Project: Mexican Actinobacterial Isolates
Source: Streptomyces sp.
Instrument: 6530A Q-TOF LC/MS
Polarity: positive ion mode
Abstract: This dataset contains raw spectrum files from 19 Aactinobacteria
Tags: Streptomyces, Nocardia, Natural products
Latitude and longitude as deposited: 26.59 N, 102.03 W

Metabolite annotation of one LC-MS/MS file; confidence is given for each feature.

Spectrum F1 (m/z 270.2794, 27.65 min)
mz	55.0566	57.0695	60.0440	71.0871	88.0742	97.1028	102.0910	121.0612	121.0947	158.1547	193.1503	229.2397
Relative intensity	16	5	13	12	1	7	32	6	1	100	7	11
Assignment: Likely formula C17H35NO ([M+H]+, ion C17H36NO+).
Peaks: m/z 158.1547 C9H20NO+ | m/z 102.0910 C5H12NO+ | m/z 97.1028 C7H13+ | m/z 71.0871 C5H11+ | m/z 60.0440 C2H6NO+ | m/z 57.0695 C4H9+
Chance of each structure for C17H35NO [M+H]+: N-(2-ethylhexyl)-3,5,5-trimethylhexanamide, CCCCC(CC)CNC(=O)CC(C)CC(C)(C)C: 0.14 | CCCCCCCCNC(=O)CC(C)CC(C)(C)C (in silico): 0.03 | other: 0.83

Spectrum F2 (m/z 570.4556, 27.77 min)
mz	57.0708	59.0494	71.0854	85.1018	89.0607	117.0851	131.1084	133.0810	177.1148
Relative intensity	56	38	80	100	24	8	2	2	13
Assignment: Likely formula C29H60O9 ([M+NH4]+, ion C29H64NO9+). Class: Organooxygen compounds.
Peaks: m/z 89.0607 C4H9O2+ | m/z 85.1018 C6H13+ | m/z 71.0854 C5H11+ | m/z 59.0494 C3H7O+ | m/z 57.0708 C4H9+
Chance of each structure for C29H60O9 [M+NH4]+: CCCCCCCCCCOCC(C)OCC(C)OCC(C)OCCOCCOCCOCCOCCO (in silico): 0.21 | other: 0.79

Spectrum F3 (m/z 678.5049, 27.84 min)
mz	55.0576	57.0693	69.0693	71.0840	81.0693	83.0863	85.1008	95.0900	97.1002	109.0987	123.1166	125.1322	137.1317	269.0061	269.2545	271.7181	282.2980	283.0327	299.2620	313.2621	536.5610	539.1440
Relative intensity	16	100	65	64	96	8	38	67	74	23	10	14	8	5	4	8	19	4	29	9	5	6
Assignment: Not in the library, but it fragments like PE 28:0 offset by +42.0470 = +C3H6. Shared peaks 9, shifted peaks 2. Likely C36H72NO8P, observed as [M+H]+. The formula is firmer than the structure.
Peaks: m/z 137.1317 C10H17+ | m/z 125.1322 C9H17+ | m/z 123.1166 C9H15+ | m/z 97.1002 C7H13+ | m/z 85.1008 C6H13+ | m/z 83.0863 C6H11+ | m/z 81.0693 C6H9+ | m/z 71.0840 C5H11+ | m/z 69.0693 C5H9+ | m/z 57.0693 C4H9+
